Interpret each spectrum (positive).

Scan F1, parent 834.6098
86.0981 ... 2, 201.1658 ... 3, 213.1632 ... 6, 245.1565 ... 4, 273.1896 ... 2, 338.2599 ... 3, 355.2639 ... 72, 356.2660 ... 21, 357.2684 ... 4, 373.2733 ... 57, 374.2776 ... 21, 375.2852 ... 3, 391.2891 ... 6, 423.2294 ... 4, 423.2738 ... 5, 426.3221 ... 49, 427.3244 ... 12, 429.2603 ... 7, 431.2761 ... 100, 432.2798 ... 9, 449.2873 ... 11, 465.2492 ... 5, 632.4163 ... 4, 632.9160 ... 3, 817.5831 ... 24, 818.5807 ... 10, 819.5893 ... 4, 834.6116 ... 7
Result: Ion formula C48H84NO10+; adduct and structure open. Likely class: Steroids and steroid derivatives. Estimated probability 0.97. Observed at 338 s.
Peaks: m/z 834.6116 C48H84NO10+ precursor; m/z 818.5807 C47H80NO10+ (CH4 lost); m/z 817.5831 C48H81O10+ (NH3 lost); m/z 632.4163 C36H58NO8+; m/z 465.2492 C25H37O8+; m/z 431.2761 C33H35+; m/z 429.2603 C33H33+; m/z 426.3221 C24H44NO5+; m/z 373.2733 C24H37O3+; m/z 355.2639 C24H35O2+; m/z 245.1565 C16H21O2+; m/z 213.1632 C16H21+

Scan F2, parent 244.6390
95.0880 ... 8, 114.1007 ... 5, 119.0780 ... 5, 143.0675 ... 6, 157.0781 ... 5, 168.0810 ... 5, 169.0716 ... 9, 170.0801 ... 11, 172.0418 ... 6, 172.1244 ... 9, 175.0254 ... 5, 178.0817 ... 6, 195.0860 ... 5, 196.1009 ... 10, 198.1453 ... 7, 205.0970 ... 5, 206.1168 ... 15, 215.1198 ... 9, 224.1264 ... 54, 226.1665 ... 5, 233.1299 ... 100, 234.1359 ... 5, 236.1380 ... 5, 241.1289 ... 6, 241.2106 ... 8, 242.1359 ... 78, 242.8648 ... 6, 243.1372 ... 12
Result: No annotation. Observed at 340 s.

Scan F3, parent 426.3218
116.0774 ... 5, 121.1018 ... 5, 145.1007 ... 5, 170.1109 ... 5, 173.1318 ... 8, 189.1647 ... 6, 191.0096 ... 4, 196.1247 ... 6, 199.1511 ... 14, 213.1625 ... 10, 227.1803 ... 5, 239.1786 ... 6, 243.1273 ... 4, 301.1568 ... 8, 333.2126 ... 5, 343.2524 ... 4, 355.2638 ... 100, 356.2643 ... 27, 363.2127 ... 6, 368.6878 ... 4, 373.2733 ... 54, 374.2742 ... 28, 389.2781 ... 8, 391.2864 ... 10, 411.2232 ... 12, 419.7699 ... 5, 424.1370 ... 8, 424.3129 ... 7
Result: Ion formula C24H44NO5+; adduct and structure open. Likely class: Steroids and steroid derivatives. Estimated probability 0.99. Observed at 341 s.
Peaks: m/z 391.2864 C24H39O4+ (H2O + NH3 lost); m/z 374.2742 C23H36NO3+ (CH8O2 lost); m/z 373.2733 C24H37O3+ (2 H2O + NH3 lost); m/z 355.2638 C24H35O2+ (H9NO3 lost); m/z 227.1803 C17H23+; m/z 213.1625 C16H21+; m/z 199.1511 C15H19+; m/z 189.1647 C14H21+; m/z 173.1318 C13H17+; m/z 145.1007 C11H13+; m/z 121.1018 C9H13+

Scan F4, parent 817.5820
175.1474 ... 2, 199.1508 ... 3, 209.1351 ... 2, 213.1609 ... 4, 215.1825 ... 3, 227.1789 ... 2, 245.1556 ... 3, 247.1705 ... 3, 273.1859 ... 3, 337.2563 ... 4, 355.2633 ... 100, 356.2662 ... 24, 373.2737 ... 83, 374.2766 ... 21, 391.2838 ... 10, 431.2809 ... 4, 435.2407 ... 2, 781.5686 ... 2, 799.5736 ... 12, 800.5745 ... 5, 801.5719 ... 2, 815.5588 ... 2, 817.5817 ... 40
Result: Ion formula C48H81O10+; adduct and structure open. Likely class: Steroids and steroid derivatives. Estimated probability 1.00. Observed at 341 s.
Peaks: m/z 817.5817 C48H81O10+ precursor; m/z 799.5736 C48H79O9+ (H2O lost); m/z 391.2838 C24H39O4+; m/z 373.2737 C24H37O3+; m/z 355.2633 C24H35O2+; m/z 337.2563 C24H33O+

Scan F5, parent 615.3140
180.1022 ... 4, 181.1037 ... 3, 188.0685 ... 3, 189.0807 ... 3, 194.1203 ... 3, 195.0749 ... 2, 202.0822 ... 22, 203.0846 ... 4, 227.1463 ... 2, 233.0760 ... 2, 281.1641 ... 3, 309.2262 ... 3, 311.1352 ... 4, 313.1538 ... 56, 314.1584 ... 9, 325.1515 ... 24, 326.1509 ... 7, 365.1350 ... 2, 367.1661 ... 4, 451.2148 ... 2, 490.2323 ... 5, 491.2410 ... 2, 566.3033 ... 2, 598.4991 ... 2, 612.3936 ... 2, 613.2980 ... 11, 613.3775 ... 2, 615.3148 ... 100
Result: Likely formula C33H44N4O6 ([M+Na]+, ion C33H44N4NaO6+). Likely class: Tetrapyrroles and derivatives. Estimated probability 0.90. Observed at 343 s.
Peaks: m/z 615.3148 C33H44N4NaO6+ precursor; m/z 194.1203 C11H16NO2+; m/z 181.1037 C14H13+; m/z 180.1022 C10H14NO2+
Possible structures for C33H44N4O6 [M+Na]+ (probability): 0.27 CCC1=C(C)C(Cc2[nH]c(Cc3[nH]c(CC4NC(=O)C(CC)=C4C)c(C)c3CCC(=O)O)c(CCC(=O)O)c2C)NC1=O; 0.26 Urobilinogen, CCC1=C(C)C(Cc2[nH]c(Cc3[nH]c(CC4NC(=O)C(C)=C4CC)c(C)c3CCC(=O)O)c(CCC(=O)O)c2C)NC1=O; 0.47 something else

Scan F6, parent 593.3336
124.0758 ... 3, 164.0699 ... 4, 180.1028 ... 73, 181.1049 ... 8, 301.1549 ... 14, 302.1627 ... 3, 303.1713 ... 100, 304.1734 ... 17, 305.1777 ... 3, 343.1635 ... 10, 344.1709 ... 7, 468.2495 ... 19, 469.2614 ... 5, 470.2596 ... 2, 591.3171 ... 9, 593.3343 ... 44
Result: Likely formula C33H44N4O6 ([M+H]+, ion C33H45N4O6+). Likely class: Tetrapyrroles and derivatives. Estimated probability 0.99. Observed at 344 s.
Peaks: m/z 593.3343 C33H45N4O6+ precursor; m/z 469.2614 C28H37O6+; m/z 468.2495 C26H34N3O5+; m/z 303.1713 C17H23N2O3+; m/z 180.1028 C10H14NO2+
Possible structures for C33H44N4O6 [M+H]+ (probability): 0.47 Urobilinogen, CCC1=C(C)C(Cc2[nH]c(Cc3[nH]c(CC4NC(=O)C(C)=C4CC)c(C)c3CCC(=O)O)c(CCC(=O)O)c2C)NC1=O; 0.14 CCC1=C(C)C(Cc2[nH]c(Cc3[nH]c(CC4NC(=O)C(CC)=C4C)c(C)c3CCC(=O)O)c(CCC(=O)O)c2C)NC1=O; 0.39 something else

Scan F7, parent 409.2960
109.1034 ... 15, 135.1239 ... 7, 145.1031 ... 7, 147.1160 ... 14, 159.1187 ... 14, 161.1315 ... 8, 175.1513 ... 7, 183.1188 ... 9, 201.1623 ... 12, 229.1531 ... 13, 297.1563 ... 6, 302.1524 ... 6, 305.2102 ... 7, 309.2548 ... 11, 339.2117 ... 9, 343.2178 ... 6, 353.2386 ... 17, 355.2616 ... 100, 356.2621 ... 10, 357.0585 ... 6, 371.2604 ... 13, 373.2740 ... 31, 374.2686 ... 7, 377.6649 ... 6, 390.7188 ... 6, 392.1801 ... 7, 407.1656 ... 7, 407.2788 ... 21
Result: Ion formula C24H41O5+; adduct and structure open. Likely class: Steroids and steroid derivatives. Estimated probability 0.93. Observed at 345 s.
Peaks: m/z 373.2740 C24H37O3+ (2 H2O lost); m/z 355.2616 C24H35O2+ (3 H2O lost); m/z 305.2102 C19H29O3+; m/z 183.1188 C14H15+; m/z 161.1315 C12H17+; m/z 159.1187 C12H15+; m/z 147.1160 C11H15+; m/z 145.1031 C11H13+

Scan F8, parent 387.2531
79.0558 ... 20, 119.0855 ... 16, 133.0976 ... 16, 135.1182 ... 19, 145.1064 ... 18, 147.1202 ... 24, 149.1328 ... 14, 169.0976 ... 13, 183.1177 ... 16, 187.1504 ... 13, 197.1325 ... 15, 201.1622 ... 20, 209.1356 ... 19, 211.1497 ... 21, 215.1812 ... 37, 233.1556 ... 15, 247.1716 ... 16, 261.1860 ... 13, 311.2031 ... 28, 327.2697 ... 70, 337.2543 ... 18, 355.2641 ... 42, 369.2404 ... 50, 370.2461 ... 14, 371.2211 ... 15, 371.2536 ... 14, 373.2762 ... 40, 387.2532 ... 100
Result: Ion formula C24H35O4+; adduct and structure open. Estimated probability 1.00. Observed at 346 s.
Peaks: m/z 387.2532 C24H35O4+ precursor; m/z 371.2211 C23H31O4+ (CH4 lost); m/z 369.2404 C24H33O3+ (H2O lost); m/z 311.2031 C21H27O2+ (C3H8O2 lost); m/z 261.1860 C17H25O2+; m/z 247.1716 C16H23O2+; m/z 233.1556 C15H21O2+; m/z 215.1812 C16H23+; m/z 211.1497 C16H19+; m/z 197.1325 C15H17+; m/z 187.1504 C14H19+; m/z 183.1177 C14H15+; m/z 149.1328 C11H17+; m/z 135.1182 C10H15+; m/z 119.0855 C9H11+; m/z 79.0558 C6H7+

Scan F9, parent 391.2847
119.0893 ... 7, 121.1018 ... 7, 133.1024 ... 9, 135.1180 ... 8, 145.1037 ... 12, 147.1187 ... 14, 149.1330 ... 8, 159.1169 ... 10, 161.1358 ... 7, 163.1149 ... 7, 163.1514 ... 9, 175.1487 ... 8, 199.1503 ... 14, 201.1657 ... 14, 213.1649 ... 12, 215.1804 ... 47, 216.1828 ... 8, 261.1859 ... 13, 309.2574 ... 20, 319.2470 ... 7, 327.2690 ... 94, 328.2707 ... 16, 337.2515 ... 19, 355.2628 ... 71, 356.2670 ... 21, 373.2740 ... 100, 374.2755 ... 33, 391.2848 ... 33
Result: C24H38O4, [M+H]+: 12-Ketolithocholic acid or an isomer (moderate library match). CC(CCC(=O)O)C1CCC2C3CCC4CC(O)CCC4(C)C3CC(=O)C12C. Class: Lipids and lipid-like molecules / Steroids and steroid derivatives. Observed at 347 s.
Peaks: m/z 391.2848 C24H39O4+ precursor; m/z 373.2740 C24H37O3+ (H2O lost); m/z 355.2628 C24H35O2+ (2 H2O lost); m/z 337.2515 C24H33O+ (3 H2O lost); m/z 327.2690 C23H35O+ (CH2O2 + H2O lost); m/z 309.2574 C23H33+ (CH6O4 lost); m/z 261.1859 C17H25O2+; m/z 215.1804 C16H23+; m/z 213.1649 C16H21+; m/z 201.1657 C15H21+; m/z 199.1503 C15H19+; m/z 175.1487 C13H19+; m/z 159.1169 C12H15+; m/z 149.1330 C11H17+; m/z 147.1187 C11H15+; m/z 135.1180 C10H15+; m/z 133.1024 C10H13+; m/z 121.1018 C9H13+

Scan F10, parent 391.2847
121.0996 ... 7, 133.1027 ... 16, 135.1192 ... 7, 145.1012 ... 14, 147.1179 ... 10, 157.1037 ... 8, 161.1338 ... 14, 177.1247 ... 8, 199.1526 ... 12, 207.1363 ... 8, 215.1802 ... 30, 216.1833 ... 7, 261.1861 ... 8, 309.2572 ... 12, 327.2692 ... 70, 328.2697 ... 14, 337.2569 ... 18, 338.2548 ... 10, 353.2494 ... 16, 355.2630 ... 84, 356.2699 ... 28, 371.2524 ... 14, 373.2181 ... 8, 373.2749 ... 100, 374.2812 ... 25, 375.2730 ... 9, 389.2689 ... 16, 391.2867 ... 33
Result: Ion formula C24H39O4+; adduct and structure open. Likely class: Steroids and steroid derivatives. Estimated probability 1.00. Observed at 349 s.
Peaks: m/z 391.2867 C24H39O4+ precursor; m/z 373.2749 C24H37O3+ (H2O lost); m/z 355.2630 C24H35O2+ (2 H2O lost); m/z 337.2569 C24H33O+ (3 H2O lost); m/z 327.2692 C23H35O+ (CH2O2 + H2O lost); m/z 309.2572 C23H33+ (CH6O4 lost); m/z 261.1861 C17H25O2+; m/z 215.1802 C16H23+; m/z 161.1338 C12H17+; m/z 147.1179 C11H15+; m/z 145.1012 C11H13+; m/z 133.1027 C10H13+

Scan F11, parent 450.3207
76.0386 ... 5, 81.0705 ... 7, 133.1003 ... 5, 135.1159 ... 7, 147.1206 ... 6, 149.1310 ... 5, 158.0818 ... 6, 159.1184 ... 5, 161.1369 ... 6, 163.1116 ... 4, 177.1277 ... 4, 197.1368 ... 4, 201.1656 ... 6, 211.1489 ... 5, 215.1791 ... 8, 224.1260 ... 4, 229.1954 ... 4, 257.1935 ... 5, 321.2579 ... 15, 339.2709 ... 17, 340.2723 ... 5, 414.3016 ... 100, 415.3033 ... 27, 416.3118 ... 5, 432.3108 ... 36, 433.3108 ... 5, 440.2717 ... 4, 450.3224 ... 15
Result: Formula C26H43NO5, ion [M+H]+. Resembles Glycoursodeoxycholic acid (C12C(O)CC3CC(O)CCC3(C)C1CCC1(C)C(C(C)CCC(=O)NCC(=O)O)CCC21) but not peak for peak; possibly an isomer. Observed at 352 s.
Peaks: m/z 450.3224 C26H44NO5+ precursor; m/z 432.3108 C26H42NO4+ (H2O lost); m/z 414.3016 C26H40NO3+ (2 H2O lost); m/z 339.2709 C24H35O+; m/z 321.2579 C24H33+; m/z 257.1935 C18H25O+; m/z 229.1954 C17H25+; m/z 215.1791 C16H23+; m/z 211.1489 C16H19+; m/z 201.1656 C15H21+; m/z 177.1277 C12H17O+; m/z 163.1116 C11H15O+; m/z 158.0818 C7H12NO3+; m/z 135.1159 C10H15+

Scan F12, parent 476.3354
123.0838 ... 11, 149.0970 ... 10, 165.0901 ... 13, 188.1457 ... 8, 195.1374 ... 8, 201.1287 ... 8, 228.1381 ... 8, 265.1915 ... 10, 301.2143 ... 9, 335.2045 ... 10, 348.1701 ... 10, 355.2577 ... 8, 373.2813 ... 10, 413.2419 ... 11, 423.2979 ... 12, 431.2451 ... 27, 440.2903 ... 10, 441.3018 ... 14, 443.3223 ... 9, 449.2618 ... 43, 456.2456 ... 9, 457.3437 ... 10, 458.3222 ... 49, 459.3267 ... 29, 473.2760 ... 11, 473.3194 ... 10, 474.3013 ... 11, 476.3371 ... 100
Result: Not annotated. Observed at 360 s.

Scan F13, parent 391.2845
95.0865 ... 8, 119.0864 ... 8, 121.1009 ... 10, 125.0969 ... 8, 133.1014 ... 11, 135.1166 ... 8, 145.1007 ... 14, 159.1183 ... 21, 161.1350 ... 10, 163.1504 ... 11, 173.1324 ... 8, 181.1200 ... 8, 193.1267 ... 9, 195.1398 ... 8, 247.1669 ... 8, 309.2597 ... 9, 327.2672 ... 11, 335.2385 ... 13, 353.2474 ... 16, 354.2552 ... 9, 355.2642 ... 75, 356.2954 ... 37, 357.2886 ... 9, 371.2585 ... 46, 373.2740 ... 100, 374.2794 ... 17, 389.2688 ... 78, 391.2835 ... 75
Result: Ion formula C24H39O4+; adduct and structure open. Likely class: Steroids and steroid derivatives. Estimated probability 1.00. Observed at 362 s.
Peaks: m/z 391.2835 C24H39O4+ precursor; m/z 373.2740 C24H37O3+ (H2O lost); m/z 355.2642 C24H35O2+ (2 H2O lost); m/z 327.2672 C23H35O+ (CH2O2 + H2O lost); m/z 309.2597 C23H33+ (CH6O4 lost); m/z 195.1398 C12H19O2+; m/z 173.1324 C13H17+; m/z 163.1504 C12H19+; m/z 159.1183 C12H15+; m/z 145.1007 C11H13+; m/z 135.1166 C10H15+; m/z 133.1014 C10H13+; m/z 125.0969 C8H13O+; m/z 121.1009 C9H13+; m/z 119.0864 C9H11+; m/z 95.0865 C7H11+

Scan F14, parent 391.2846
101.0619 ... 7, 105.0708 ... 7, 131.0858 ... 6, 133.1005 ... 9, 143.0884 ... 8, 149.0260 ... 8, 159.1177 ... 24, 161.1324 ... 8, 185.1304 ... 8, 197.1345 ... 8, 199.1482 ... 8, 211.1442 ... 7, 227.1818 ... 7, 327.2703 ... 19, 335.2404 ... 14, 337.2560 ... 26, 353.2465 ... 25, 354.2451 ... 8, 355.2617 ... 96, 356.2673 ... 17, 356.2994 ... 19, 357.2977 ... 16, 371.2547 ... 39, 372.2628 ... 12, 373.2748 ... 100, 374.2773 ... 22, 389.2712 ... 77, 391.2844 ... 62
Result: Ion formula C24H39O4+; adduct and structure open. Likely class: Steroids and steroid derivatives. Estimated probability 1.00. Observed at 363 s.
Peaks: m/z 391.2844 C24H39O4+ precursor; m/z 373.2748 C24H37O3+ (H2O lost); m/z 355.2617 C24H35O2+ (2 H2O lost); m/z 337.2560 C24H33O+ (3 H2O lost); m/z 327.2703 C23H35O+ (CH2O2 + H2O lost); m/z 227.1818 C17H23+; m/z 199.1482 C15H19+; m/z 197.1345 C15H17+; m/z 161.1324 C12H17+; m/z 159.1177 C12H15+; m/z 133.1005 C10H13+; m/z 131.0858 C10H11+; m/z 105.0708 C8H9+

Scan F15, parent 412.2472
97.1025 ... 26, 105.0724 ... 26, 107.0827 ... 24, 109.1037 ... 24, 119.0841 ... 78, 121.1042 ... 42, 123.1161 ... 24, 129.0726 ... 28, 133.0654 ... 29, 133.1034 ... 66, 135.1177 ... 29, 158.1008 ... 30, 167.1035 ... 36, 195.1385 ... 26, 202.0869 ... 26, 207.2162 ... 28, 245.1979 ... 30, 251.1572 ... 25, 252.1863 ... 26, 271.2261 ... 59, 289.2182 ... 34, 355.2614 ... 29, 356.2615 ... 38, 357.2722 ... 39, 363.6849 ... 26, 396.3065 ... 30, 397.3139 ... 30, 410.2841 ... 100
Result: LPE 13:0, C18H38NO7P, [M+H]+; lysophosphatidylethanolamine by its class-specific fragments. Branching and the place of the chain on the backbone are not determined. Observed at 363 s.
Peaks: m/z 271.2261 C16H31O3+; m/z 202.0869 C12H12NO2+; m/z 195.1385 C12H19O2+; m/z 135.1177 C10H15+; m/z 133.1034 C10H13+; m/z 133.0654 C9H9O+; m/z 123.1161 C9H15+; m/z 97.1025 C7H13+

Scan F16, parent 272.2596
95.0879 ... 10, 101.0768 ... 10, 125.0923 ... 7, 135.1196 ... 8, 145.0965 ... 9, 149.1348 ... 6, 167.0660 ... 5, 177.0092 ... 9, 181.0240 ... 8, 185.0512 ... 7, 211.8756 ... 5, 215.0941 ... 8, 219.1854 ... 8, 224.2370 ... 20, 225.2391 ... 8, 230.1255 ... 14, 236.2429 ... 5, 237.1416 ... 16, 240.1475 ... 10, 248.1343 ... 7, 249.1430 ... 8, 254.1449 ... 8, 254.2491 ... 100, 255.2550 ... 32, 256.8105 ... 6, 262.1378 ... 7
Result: Ion formula C16H34NO2+; adduct and structure open. Estimated probability 0.96. Observed at 363 s.
Peaks: m/z 254.2491 C16H32NO+ (H2O lost); m/z 224.2370 C15H30N+ (CH4O2 lost)

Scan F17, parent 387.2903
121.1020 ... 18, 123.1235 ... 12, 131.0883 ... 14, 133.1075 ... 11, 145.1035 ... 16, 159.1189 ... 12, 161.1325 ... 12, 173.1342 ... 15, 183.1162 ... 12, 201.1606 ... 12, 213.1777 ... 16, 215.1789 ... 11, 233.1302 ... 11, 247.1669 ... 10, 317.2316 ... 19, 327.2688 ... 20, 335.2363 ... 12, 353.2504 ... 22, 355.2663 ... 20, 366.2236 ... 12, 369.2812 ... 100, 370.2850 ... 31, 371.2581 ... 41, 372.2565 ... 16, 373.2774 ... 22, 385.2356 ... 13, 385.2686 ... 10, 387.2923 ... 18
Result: Ion formula C25H39O3+; adduct and structure open. Estimated probability 0.93. Observed at 364 s.
Peaks: m/z 387.2923 C25H39O3+ precursor; m/z 373.2774 C24H37O3+ (CH2 lost); m/z 371.2581 C24H35O3+ (CH4 lost); m/z 369.2812 C25H37O2+ (H2O lost); m/z 355.2663 C24H35O2+ (CH4O lost); m/z 353.2504 C24H33O2+ (CH6O lost); m/z 335.2363 C24H31O+ (CH8O2 lost); m/z 327.2688 C23H35O+ (C2H4O2 lost); m/z 215.1789 C16H23+; m/z 183.1162 C14H15+; m/z 173.1342 C13H17+; m/z 161.1325 C12H17+; m/z 159.1189 C12H15+; m/z 121.1020 C9H13+

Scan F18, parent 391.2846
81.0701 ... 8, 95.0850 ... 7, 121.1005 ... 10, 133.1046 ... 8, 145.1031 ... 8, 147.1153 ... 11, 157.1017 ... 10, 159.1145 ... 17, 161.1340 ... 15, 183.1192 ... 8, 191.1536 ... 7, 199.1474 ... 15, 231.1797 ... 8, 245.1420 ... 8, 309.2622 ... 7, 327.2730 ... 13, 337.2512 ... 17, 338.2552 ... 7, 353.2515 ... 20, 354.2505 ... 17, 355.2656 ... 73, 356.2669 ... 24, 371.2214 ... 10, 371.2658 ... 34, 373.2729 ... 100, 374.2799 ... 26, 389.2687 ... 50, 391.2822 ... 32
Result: Ion formula C24H39O4+; adduct and structure open. Likely class: Steroids and steroid derivatives. Estimated probability 1.00. Observed at 366 s.
Peaks: m/z 391.2822 C24H39O4+ precursor; m/z 373.2729 C24H37O3+ (H2O lost); m/z 355.2656 C24H35O2+ (2 H2O lost); m/z 337.2512 C24H33O+ (3 H2O lost); m/z 327.2730 C23H35O+ (CH2O2 + H2O lost); m/z 309.2622 C23H33+ (CH6O4 lost); m/z 199.1474 C15H19+; m/z 183.1192 C14H15+; m/z 161.1340 C12H17+; m/z 157.1017 C12H13+; m/z 145.1031 C11H13+; m/z 121.1005 C9H13+; m/z 95.0850 C7H11+; m/z 81.0701 C6H9+

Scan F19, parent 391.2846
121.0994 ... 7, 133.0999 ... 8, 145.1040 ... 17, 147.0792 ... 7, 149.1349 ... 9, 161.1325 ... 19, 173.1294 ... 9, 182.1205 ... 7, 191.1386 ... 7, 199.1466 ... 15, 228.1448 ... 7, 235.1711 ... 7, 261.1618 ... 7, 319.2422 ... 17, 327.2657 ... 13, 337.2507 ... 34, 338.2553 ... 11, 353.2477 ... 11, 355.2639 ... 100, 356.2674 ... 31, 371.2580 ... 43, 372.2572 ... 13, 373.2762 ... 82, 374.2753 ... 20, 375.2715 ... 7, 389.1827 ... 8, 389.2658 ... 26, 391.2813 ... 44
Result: Ion formula C24H39O4+; adduct and structure open. Likely class: Steroids and steroid derivatives. Estimated probability 1.00. Observed at 367 s.
Peaks: m/z 391.2813 C24H39O4+ precursor; m/z 373.2762 C24H37O3+ (H2O lost); m/z 355.2639 C24H35O2+ (2 H2O lost); m/z 337.2507 C24H33O+ (3 H2O lost); m/z 319.2422 C24H31+ (H8O4 lost); m/z 235.1711 C15H23O2+; m/z 161.1325 C12H17+

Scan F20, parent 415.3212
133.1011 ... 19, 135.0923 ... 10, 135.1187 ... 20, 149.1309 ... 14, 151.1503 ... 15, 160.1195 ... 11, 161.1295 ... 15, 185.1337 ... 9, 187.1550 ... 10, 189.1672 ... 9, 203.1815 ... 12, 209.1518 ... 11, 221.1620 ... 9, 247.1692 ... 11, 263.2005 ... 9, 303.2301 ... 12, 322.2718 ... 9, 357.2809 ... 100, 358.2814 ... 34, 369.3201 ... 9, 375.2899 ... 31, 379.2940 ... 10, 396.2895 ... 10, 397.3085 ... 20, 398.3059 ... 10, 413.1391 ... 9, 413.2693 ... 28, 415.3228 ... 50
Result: Ion formula C27H43O3+; adduct and structure open. Estimated probability 0.96. Observed at 368 s.
Peaks: m/z 415.3228 C27H43O3+ precursor; m/z 397.3085 C27H41O2+ (H2O lost); m/z 375.2899 C24H39O3+ (C3H4 lost); m/z 369.3201 C26H41O+ (CH2O2 lost); m/z 357.2809 C24H37O2+ (C3H6O lost); m/z 303.2301 C20H31O2+; m/z 263.2005 C17H27O2+; m/z 247.1692 C16H23O2+; m/z 203.1815 C15H23+; m/z 185.1337 C14H17+; m/z 151.1503 C11H19+; m/z 135.1187 C10H15+; m/z 133.1011 C10H13+

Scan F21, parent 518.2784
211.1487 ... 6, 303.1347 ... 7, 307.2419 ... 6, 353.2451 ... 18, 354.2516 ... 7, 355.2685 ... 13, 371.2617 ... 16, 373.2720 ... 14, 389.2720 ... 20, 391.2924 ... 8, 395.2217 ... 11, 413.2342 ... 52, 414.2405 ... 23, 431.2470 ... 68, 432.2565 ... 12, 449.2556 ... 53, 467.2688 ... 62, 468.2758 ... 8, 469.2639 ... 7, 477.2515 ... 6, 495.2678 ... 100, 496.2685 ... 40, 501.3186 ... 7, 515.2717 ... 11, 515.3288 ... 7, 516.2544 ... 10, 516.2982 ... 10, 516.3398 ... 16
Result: Unassigned. Observed at 369 s.

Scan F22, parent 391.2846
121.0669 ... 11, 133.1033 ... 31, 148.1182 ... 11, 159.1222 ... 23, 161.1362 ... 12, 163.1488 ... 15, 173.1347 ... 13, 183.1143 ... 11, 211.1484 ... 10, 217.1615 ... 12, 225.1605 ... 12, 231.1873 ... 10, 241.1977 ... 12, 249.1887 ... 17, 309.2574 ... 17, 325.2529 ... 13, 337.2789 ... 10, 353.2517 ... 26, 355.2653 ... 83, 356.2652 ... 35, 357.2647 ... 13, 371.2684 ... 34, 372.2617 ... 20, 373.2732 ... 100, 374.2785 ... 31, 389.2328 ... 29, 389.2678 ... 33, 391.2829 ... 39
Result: Ion formula C24H39O4+; adduct and structure open. Estimated probability 0.99. Observed at 370 s.
Peaks: m/z 391.2829 C24H39O4+ precursor; m/z 373.2732 C24H37O3+ (H2O lost); m/z 355.2653 C24H35O2+ (2 H2O lost); m/z 325.2529 C23H33O+ (CH6O3 lost); m/z 309.2574 C23H33+ (CH6O4 lost); m/z 241.1977 C18H25+; m/z 217.1615 C15H21O+; m/z 211.1484 C16H19+; m/z 173.1347 C13H17+; m/z 163.1488 C12H19+; m/z 133.1033 C10H13+; m/z 121.0669 C8H9O+

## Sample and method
Species: Mus musculus
Acquired on: maXis
Study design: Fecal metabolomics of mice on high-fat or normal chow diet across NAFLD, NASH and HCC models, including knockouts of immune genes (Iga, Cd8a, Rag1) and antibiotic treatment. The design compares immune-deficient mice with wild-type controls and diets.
Sample metadata: extract: ethanol-water (9:1); treatment: high-fat diet; material: feces; method: reverse phase C18, ESI positive, maXis Impact HD; health: FVB NASH driven HCC, CD8ko; strain: B6; antibiotics: none; genotype: Cd8a knockout; time: 6 months
Dataset: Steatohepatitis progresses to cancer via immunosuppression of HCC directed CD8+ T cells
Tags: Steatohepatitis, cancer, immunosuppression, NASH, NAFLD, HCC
